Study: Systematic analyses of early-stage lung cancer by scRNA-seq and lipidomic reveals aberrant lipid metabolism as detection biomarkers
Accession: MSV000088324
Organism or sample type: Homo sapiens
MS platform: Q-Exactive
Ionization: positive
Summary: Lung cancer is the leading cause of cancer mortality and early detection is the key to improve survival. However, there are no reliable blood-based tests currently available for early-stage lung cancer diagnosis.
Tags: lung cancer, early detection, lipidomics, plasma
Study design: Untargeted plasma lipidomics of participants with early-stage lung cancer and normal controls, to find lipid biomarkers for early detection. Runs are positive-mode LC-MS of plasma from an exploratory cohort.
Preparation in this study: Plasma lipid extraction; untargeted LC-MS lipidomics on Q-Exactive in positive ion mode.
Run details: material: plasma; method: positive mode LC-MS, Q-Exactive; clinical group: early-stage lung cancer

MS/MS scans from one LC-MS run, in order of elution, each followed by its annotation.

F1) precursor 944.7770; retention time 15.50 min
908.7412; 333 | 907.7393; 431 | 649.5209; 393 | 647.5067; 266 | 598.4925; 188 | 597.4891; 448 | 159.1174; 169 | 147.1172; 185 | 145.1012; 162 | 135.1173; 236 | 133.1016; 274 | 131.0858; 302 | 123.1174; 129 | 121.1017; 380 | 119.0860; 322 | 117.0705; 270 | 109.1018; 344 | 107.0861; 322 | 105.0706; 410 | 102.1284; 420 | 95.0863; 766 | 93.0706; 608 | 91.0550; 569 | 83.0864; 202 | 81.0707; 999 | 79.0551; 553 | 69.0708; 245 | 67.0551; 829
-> Peaks explained: 81.0707 C6H9+, 67.0551 C5H7+. The ion is C61H102NO6+. Estimated probability 1.00.

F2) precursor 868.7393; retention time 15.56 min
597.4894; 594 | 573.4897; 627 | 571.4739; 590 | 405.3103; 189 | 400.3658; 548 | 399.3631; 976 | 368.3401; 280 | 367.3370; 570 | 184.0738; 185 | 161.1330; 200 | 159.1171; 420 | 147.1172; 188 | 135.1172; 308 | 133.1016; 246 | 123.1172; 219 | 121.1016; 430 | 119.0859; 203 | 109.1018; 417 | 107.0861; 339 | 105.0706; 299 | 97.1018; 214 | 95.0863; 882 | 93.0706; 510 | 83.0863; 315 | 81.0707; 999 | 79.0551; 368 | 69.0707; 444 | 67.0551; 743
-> Peaks explained: 399.3631 C28H47O+, 95.0863 C7H11+, 81.0707 C6H9+, 67.0551 C5H7+. The ion is C55H98NO6+. Class: Glycerolipids. Estimated probability 0.99.

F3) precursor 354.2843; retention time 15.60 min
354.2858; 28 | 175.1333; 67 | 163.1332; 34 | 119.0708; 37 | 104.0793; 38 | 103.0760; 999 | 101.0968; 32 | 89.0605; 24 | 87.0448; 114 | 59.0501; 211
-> C17H40NO6+; most likely C17H36O6 as [M+NH4]+. No structure assigned. Class: Organooxygen compounds. Estimated probability 0.95.
Ranked candidates for C17H36O6 [M+NH4]+: CCCCOCCOCCOCOCCOCCOCCCC 0.42; other 0.58

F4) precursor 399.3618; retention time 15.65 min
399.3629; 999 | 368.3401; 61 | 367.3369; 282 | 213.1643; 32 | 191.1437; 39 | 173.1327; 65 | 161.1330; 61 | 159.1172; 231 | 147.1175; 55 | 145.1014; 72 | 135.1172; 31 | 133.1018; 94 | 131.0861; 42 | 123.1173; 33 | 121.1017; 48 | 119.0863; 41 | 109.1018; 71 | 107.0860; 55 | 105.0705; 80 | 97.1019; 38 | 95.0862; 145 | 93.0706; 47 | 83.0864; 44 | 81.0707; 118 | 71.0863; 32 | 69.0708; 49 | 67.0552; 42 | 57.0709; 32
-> Main product ions: 367.3369 C27H43+, 159.1172 C12H15+. The ion is C28H47O+. Class: Steroids and steroid derivatives. Estimated probability 0.99.
Ranked candidates for C28H46O [M+H]+: COC1CCC2(C)C(=CC=C3C2CCC2(C)C3CCC2C(C)CCCC(C)C)C1 0.25; C=C1CCC(OC)CC1=CC=C1CCCC2(C)C1CCC2C(C)CCCC(C)C 0.06; COC1CC2C3CCC(C(C)CC=CC(C)C)C3(C)CCC2C2(C)CCC3CC312 0.04; other 0.65

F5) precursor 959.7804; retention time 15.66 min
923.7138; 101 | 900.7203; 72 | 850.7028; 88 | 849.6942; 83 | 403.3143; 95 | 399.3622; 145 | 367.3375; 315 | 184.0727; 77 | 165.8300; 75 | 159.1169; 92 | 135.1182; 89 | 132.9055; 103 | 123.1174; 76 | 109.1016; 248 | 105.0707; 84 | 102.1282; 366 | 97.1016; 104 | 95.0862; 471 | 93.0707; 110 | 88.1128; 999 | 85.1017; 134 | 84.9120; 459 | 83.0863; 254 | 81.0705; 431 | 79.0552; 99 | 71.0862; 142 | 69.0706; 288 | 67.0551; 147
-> The ion is C61H103N2O6+. Another ion of the same compound would help confirm this. Estimated probability 0.92.
